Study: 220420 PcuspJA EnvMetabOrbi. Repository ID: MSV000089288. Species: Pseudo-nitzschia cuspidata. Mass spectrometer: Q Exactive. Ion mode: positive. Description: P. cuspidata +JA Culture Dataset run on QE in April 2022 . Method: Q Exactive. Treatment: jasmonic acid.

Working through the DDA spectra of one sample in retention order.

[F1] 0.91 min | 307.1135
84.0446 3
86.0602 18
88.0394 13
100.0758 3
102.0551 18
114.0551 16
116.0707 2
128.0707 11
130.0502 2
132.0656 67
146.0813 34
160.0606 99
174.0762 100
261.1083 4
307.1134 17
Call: C11H19N2O8+; most likely C11H18N2O8 as [M+H]+. No structure assigned.
Assigned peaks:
  86.0602: C4H8NO+
  88.0394: C3H6NO2+
  102.0551: C4H8NO2+
  114.0551: C5H8NO2+
  128.0707: C6H10NO2+
  132.0656: C5H10NO3+
  146.0813: C6H12NO3+
  160.0606: C6H10NO4+
  174.0762: C7H12NO4+
  307.1134: precursor
Chance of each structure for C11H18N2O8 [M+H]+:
  CC(C(=O)O)N(CCN(CC(=O)O)CC(=O)O)CC(=O)O (0.14)
  COC(=O)CN(CCN(CC(=O)O)CC(=O)O)CC(=O)O (in silico) (0.04)
  CC(CN(CC(=O)O)CC(=O)O)N(CC(=O)O)CC(=O)O (0.03)
  not listed (0.79)

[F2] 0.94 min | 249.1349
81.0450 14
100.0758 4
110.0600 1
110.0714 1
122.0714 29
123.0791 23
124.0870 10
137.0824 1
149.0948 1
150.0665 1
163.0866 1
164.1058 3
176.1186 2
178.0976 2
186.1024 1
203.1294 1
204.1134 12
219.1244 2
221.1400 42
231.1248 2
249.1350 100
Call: C12H17N4O2+; most likely C12H16N4O2 as [M+H]+. No structure assigned. Class: Diazines.
Assigned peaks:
  81.0450: C4H5N2+
  100.0758: C5H10NO+
  122.0714: C6H8N3+
  124.0870: C6H10N3+
  178.0976: C9H12N3O+
  204.1134: C11H14N3O+
  219.1244: C11H15N4O+
  231.1248: C12H15N4O+
  249.1350: precursor
Chance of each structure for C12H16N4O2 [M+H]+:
  CC(=CC=CO)N(C=O)Cc1cnc(C)nc1N (in silico) (0.13)
  not listed (0.87)

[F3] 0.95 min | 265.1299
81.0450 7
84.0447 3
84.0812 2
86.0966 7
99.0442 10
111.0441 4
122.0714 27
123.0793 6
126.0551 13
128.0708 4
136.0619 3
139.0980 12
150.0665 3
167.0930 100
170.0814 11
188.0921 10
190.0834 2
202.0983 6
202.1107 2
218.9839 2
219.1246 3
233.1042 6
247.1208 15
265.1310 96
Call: Best ion formula, uncertain: C12H17N4O3+.
Assigned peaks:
  81.0450: C4H5N2+
  86.0966: C5H12N+
  99.0442: C5H7O2+
  122.0714: C6H8N3+
  126.0551: C6H8NO2+
  128.0708: C6H10NO2+
  139.0980: C6H11N4+
  167.0930: C7H11N4O+
  170.0814: C8H12NO3+
  202.0983: C11H12N3O+
  233.1042: C11H13N4O2+
  265.1310: precursor

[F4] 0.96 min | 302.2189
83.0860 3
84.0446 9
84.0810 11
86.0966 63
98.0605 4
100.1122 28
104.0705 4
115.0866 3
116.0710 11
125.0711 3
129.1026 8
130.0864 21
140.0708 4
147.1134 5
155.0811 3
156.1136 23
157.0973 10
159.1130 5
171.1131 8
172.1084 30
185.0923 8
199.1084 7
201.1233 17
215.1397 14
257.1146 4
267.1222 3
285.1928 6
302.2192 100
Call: C13H28N5O3+; most likely C13H27N5O3 as [M+H]+. No structure assigned.
Assigned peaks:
  83.0860: C6H11+
  84.0446: C4H6NO+
  84.0810: C5H10N+
  86.0966: C5H12N+
  98.0605: C5H8NO+
  100.1122: C6H14N+
  104.0705: C4H10NO2+
  115.0866: C5H11N2O+
  116.0710: C5H10NO2+
  125.0711: C6H9N2O+
  129.1026: C6H13N2O+
  130.0864: C6H12NO2+
  140.0708: C7H10NO2+
  147.1134: C6H15N2O2+
  155.0811: C7H11N2O2+
  156.1136: C7H14N3O+
  157.0973: C7H13N2O2+
  159.1130: C7H15N2O2+
  171.1131: C8H15N2O2+
  172.1084: C7H14N3O2+
  185.0923: C8H13N2O3+
  199.1084: C9H15N2O3+
  201.1233: C9H17N2O3+
  215.1397: C10H19N2O3+
  285.1928: C13H25N4O3+
  302.2192: precursor

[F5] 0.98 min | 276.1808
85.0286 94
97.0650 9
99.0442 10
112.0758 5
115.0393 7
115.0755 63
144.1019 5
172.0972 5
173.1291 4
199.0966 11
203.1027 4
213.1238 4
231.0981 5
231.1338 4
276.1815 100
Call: Level 3: CAR 6:0;O | C13H25NO5 | [M+H]+.
Assigned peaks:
  85.0286: C4H5O2+
  97.0650: C6H9O+
  99.0442: C5H7O2+
  112.0758: C6H10NO+
  115.0393: C5H7O3+
  115.0755: C6H11O2+
  144.1019: C7H14NO2+
  172.0972: C8H14NO3+
  199.0966: C10H15O4+
  276.1815: precursor

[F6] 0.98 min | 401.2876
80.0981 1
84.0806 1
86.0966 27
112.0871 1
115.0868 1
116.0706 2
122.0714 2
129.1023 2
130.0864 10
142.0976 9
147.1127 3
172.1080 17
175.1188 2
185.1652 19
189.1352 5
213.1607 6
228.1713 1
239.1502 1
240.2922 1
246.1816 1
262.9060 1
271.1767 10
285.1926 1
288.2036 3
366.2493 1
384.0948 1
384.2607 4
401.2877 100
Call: C18H37N6O4+; most likely C18H36N6O4 as [M+H]+. No structure assigned.
Assigned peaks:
  86.0966: C5H12N+
  115.0868: C5H11N2O+
  116.0706: C5H10NO2+
  122.0714: C6H8N3+
  129.1023: C6H13N2O+
  130.0864: C6H12NO2+
  142.0976: C6H12N3O+
  147.1127: C6H15N2O2+
  172.1080: C7H14N3O2+
  175.1188: C6H15N4O2+
  185.1652: C10H21N2O+
  189.1352: C7H17N4O2+
  213.1607: C11H21N2O2+
  271.1767: C12H23N4O3+
  288.2036: C12H26N5O3+
  366.2493: C18H32N5O3+
  384.2607: C18H34N5O4+
  401.2877: precursor

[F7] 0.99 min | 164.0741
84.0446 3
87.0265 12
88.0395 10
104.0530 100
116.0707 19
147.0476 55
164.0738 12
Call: The ion is C6H14NO2S+. Class: Carboxylic acids and derivatives.
Assigned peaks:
  87.0265: C4H7S+
  88.0395: C3H6NO2+
  104.0530: C4H10NS+
  116.0707: C5H10NO2+
  147.0476: C6H11O2S+
  164.0738: precursor

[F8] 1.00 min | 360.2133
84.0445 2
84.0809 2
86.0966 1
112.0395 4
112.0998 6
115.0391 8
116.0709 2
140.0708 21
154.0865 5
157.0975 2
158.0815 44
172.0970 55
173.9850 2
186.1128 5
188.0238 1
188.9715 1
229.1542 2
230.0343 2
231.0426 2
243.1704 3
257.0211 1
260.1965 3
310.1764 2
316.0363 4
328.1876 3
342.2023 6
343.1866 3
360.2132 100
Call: The ion is C16H30N3O6+. Class: Carboxylic acids and derivatives.
Assigned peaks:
  112.0395: C5H6NO2+
  115.0391: C5H7O3+
  140.0708: C7H10NO2+
  154.0865: C8H12NO2+
  157.0975: C7H13N2O2+
  158.0815: C7H12NO3+
  172.0970: C8H14NO3+
  186.1128: C9H16NO3+
  243.1704: C12H23N2O3+
  260.1965: C12H26N3O3+
  328.1876: C15H26N3O5+
  342.2023: C16H28N3O5+
  343.1866: C16H27N2O6+
  360.2132: precursor

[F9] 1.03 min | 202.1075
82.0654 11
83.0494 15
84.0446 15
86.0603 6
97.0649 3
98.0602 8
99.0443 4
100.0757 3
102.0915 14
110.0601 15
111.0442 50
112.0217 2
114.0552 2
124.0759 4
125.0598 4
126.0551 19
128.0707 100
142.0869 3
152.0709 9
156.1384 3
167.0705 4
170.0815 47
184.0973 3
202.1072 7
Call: The ion is C9H16NO4+.
Assigned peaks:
  82.0654: C5H8N+
  83.0494: C5H7O+
  84.0446: C4H6NO+
  86.0603: C4H8NO+
  98.0602: C5H8NO+
  102.0915: C5H12NO+
  110.0601: C6H8NO+
  111.0442: C6H7O2+
  126.0551: C6H8NO2+
  128.0707: C6H10NO2+
  152.0709: C8H10NO2+
  167.0705: C9H11O3+
  170.0815: C8H12NO3+
  202.1072: precursor

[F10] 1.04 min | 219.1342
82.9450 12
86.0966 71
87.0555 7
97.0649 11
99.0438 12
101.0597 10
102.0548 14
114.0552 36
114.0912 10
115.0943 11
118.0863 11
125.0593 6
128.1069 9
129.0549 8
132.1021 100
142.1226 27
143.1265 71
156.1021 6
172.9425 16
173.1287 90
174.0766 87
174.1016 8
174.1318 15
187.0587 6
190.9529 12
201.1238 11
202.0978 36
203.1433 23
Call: The ion is C9H19N2O4+. Another ion of the same compound would help confirm this.
Assigned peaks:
  86.0966: C5H12N+
  87.0555: C3H7N2O+
  97.0649: C6H9O+
  99.0438: C5H7O2+
  101.0597: C5H9O2+
  102.0548: C4H8NO2+
  114.0552: C5H8NO2+
  114.0912: C6H12NO+
  118.0863: C5H12NO2+
  125.0593: C7H9O2+
  128.1069: C7H14NO+
  129.0549: C6H9O3+
  132.1021: C6H14NO2+
  142.1226: C8H16NO+
  156.1021: C8H14NO2+
  173.1287: C8H17N2O2+
  174.0766: C7H12NO4+
  201.1238: C9H17N2O3+

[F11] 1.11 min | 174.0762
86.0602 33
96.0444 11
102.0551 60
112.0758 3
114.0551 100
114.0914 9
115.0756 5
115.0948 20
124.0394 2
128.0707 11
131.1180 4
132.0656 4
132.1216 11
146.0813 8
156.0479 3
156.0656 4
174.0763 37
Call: The ion is C7H12NO4+.
Assigned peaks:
  86.0602: C4H8NO+
  96.0444: C5H6NO+
  102.0551: C4H8NO2+
  114.0551: C5H8NO2+
  115.0756: C6H11O2+
  128.0707: C6H10NO2+
  146.0813: C6H12NO3+
  174.0763: precursor

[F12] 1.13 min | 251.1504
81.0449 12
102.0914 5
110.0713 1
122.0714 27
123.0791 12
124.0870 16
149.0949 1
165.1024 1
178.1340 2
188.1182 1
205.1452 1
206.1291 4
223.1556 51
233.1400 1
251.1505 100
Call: C12H19N4O2+; most likely C12H18N4O2 as [M+H]+. No structure assigned. Class: Diazines.
Assigned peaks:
  81.0449: C4H5N2+
  102.0914: C5H12NO+
  122.0714: C6H8N3+
  124.0870: C6H10N3+
  206.1291: C11H16N3O+
  223.1556: C11H19N4O+
  251.1505: precursor
Chance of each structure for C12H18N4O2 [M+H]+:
  CC(=CCCO)N(C=O)Cc1cnc(C)nc1N (0.19)
  CCC(=O)C(C)N(C=O)Cc1cnc(C)nc1N (in silico) (0.09)
  not listed (0.72)

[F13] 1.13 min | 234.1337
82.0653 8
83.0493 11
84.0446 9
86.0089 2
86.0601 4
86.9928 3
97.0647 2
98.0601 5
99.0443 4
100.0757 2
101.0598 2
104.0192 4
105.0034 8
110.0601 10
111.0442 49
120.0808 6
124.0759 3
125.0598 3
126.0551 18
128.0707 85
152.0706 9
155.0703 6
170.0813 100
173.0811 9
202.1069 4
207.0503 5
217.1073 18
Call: C10H20NO5+; most likely C10H19NO5 as [M+H]+. No structure assigned.
Assigned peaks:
  82.0653: C5H8N+
  83.0493: C5H7O+
  84.0446: C4H6NO+
  86.0601: C4H8NO+
  98.0601: C5H8NO+
  110.0601: C6H8NO+
  111.0442: C6H7O2+
  120.0808: C8H10N+
  126.0551: C6H8NO2+
  128.0707: C6H10NO2+
  152.0706: C8H10NO2+
  155.0703: C8H11O3+
  170.0813: C8H12NO3+
  173.0811: C8H13O4+
  202.1069: C9H16NO4+
  217.1073: C10H17O5+

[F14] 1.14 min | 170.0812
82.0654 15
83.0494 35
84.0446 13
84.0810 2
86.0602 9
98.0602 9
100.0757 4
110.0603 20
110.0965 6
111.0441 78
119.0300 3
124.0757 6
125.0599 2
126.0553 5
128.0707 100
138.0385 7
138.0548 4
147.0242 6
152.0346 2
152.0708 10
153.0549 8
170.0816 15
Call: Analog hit: 2-Acetamidophenol | CC(=O)Nc1ccccc1O | [M+H]+ | delta +18.0106 | +H2O. 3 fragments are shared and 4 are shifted. Ion formula C8H12NO3+. Suggests water added: a hydrated form, or a less dehydrated ion of the same compound. The link is tentative. Co-elutes with F13, which gives this ion as a fragment: possibly formed in the source.
Assigned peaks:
  82.0654: C5H8N+
  83.0494: C5H7O+
  98.0602: C5H8NO+
  100.0757: C5H10NO+
  110.0603: C6H8NO+
  111.0441: C6H7O2+
  128.0707: C6H10NO2+
  152.0708: C8H10NO2+
  170.0816: precursor

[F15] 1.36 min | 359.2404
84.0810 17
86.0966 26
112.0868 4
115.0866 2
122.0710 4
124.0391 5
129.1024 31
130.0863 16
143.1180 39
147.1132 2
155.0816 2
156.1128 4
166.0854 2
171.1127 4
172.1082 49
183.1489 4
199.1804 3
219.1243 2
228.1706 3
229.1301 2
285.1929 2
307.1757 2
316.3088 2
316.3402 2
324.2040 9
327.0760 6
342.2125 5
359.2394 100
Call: C15H31N6O4+; most likely C15H30N6O4 as [M+H]+. No structure assigned.
Assigned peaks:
  84.0810: C5H10N+
  86.0966: C5H12N+
  112.0868: C5H10N3+
  115.0866: C5H11N2O+
  122.0710: C6H8N3+
  124.0391: C6H6NO2+
  129.1024: C6H13N2O+
  130.0863: C6H12NO2+
  143.1180: C7H15N2O+
  156.1128: C7H14N3O+
  171.1127: C8H15N2O2+
  172.1082: C7H14N3O2+
  183.1489: C10H19N2O+
  199.1804: C11H23N2O+
  228.1706: C11H22N3O2+
  285.1929: C13H25N4O3+
  324.2040: C15H26N5O3+
  359.2394: precursor

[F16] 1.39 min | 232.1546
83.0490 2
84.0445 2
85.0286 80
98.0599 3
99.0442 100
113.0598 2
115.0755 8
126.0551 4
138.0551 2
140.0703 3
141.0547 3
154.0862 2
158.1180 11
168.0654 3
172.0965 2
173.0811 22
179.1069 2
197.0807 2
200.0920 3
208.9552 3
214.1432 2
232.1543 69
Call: Lipid: CAR 4:0 (C11H21NO4, [M+H]+).
Assigned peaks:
  85.0286: C4H5O2+
  99.0442: C5H7O2+
  115.0755: C6H11O2+
  158.1180: C8H16NO2+
  173.0811: C8H13O4+
  232.1543: precursor

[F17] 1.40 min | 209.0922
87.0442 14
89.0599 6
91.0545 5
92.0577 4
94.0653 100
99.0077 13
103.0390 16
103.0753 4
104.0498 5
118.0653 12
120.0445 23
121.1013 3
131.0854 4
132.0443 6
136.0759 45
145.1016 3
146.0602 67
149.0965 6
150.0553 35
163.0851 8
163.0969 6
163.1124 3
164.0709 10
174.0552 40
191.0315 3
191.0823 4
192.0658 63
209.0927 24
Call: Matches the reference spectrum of Kynurenine. Formula C10H12N2O3, ion [M+H]+, structure Nc1ccccc1C(=O)CC(N)C(=O)O.
Assigned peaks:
  94.0653: C6H8N+ (piece *c1ccccc1N)
  99.0077: C4H3O3+
  104.0498: C7H6N+
  118.0653: C8H8N+
  120.0445: C7H6NO+ (piece *C(=O)c1ccccc1N)
  132.0443: C8H6NO+
  136.0759: C8H10NO+ (piece *CC(=O)c1ccccc1N)
  146.0602: C9H8NO+
  150.0553: C8H8NO2+
  164.0709: C9H10NO2+
  174.0552: C10H8NO2+
  192.0658: C10H10NO3+
  209.0927: precursor

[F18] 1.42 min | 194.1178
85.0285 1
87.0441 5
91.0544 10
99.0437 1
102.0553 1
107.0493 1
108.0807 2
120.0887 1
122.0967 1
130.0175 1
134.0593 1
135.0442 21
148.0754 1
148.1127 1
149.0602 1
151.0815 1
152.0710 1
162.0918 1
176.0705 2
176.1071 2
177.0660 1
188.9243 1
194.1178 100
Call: The ion is C11H16NO2+.
Assigned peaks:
  87.0441: C4H7O2+
  91.0544: C7H7+
  107.0493: C7H7O+
  108.0807: C7H10N+
  135.0442: C8H7O2+
  148.0754: C9H10NO+
  148.1127: C10H14N+
  149.0602: C9H9O2+
  152.0710: C8H10NO2+
  176.1071: C11H14NO+
  194.1178: precursor
Chance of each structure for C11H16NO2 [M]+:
  benzyl-(carboxymethyl)-dimethylazanium, C[N+](C)(CC(=O)O)Cc1ccccc1 (0.06)
  (4-carboxyphenyl)methyl-trimethylazanium, C[N+](C)(C)Cc1ccc(C(=O)O)cc1 (0.04)
  not listed (0.90)

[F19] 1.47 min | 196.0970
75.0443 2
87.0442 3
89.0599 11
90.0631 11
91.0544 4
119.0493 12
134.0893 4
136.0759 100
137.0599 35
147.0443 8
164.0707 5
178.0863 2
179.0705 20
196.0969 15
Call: [M+H]+ of Tyrosine methyl ester (C10H13NO3); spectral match. COC(=O)C(N)Cc1ccc(O)cc1.
Assigned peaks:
  91.0544: C7H7+ benzyl/tropylium
  119.0493: C8H7O+
  136.0759: C8H10NO+ tyrosine immonium
  137.0599: C8H9O2+
  147.0443: C9H7O2+
  179.0705: C10H11O3+
  196.0969: precursor

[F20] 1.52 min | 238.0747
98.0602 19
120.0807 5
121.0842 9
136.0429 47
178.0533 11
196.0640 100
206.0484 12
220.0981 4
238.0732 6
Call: C8H16NO5S+; most likely C8H15NO5S as [M+H]+. No structure assigned.
Assigned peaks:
  98.0602: C5H8NO+
  120.0807: C8H10N+
  136.0429: C4H10NO2S+
  178.0533: C6H12NO3S+
  196.0640: C6H14NO4S+
  206.0484: C7H12NO4S+
  238.0732: precursor
Chance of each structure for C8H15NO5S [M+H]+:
  methyl (2S)-2-acetamido-4-methylsulfonylbutanoate, COC(=O)C(CCS(C)(=O)=O)NC(C)=O (in silico) (0.13)
  not listed (0.87)

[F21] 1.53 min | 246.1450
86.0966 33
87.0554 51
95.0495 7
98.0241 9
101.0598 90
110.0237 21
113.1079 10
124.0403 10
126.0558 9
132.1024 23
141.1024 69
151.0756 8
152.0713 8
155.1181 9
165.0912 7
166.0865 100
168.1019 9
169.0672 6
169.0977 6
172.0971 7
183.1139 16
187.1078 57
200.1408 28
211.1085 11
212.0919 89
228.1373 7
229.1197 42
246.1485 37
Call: C10H20N3O4+; most likely C10H19N3O4 as [M+H]+. No structure assigned.
Assigned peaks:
  86.0966: C5H12N+
  87.0554: C3H7N2O+
  95.0495: C6H7O+
  98.0241: C4H4NO2+
  101.0598: C5H9O2+
  110.0237: C5H4NO2+
  113.1079: C6H13N2+
  124.0403: C6H6NO2+
  126.0558: C6H8NO2+
  132.1024: C6H14NO2+
  141.1024: C7H13N2O+
  151.0756: C9H11O2+
  152.0713: C8H10NO2+
  155.1181: C8H15N2O+
  166.0865: C9H12NO2+
  168.1019: C9H14NO2+
  169.0977: C8H13N2O2+
  172.0971: C8H14NO3+
  183.1139: C9H15N2O2+
  187.1078: C8H15N2O3+
  211.1085: C10H15N2O3+
Chance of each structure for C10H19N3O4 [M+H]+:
  Asparaginyl-Isoleucine, CCC(C)C(NC(=O)C(N)CC(N)=O)C(=O)O (0.18)
  Asn-Leu, CC(C)CC(NC(=O)C(N)CC(N)=O)C(=O)O (0.04)
  not listed (0.78)

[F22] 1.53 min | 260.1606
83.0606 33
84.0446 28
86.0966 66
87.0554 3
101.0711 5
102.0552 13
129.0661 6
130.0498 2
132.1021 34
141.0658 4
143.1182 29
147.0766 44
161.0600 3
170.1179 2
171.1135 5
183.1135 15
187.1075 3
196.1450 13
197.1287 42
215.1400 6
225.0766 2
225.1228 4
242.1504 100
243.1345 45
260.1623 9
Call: C11H22N3O4+; most likely C11H21N3O4 as [M+H]+. No structure assigned. Class: Carboxylic acids and derivatives.
Assigned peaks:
  83.0606: C4H7N2+
  84.0446: C4H6NO+
  86.0966: C5H12N+
  101.0711: C4H9N2O+
  102.0552: C4H8NO2+
  129.0661: C5H9N2O2+
  132.1021: C6H14NO2+
  143.1182: C7H15N2O+
  147.0766: C5H11N2O3+
  171.1135: C8H15N2O2+
  183.1135: C9H15N2O2+
  196.1450: C10H18N3O+
  197.1287: C10H17N2O2+
  215.1400: C10H19N2O3+
  225.1228: C11H17N2O3+
  242.1504: C11H20N3O3+
  243.1345: C11H19N2O4+
  260.1623: precursor
Chance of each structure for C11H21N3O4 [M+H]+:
  Gln-Ile, CCC(C)C(NC(=O)C(N)CCC(N)=O)C(=O)O (0.10)
  Gln-Leu, CC(C)CC(NC(=O)C(N)CCC(N)=O)C(=O)O (0.06)
  not listed (0.84)
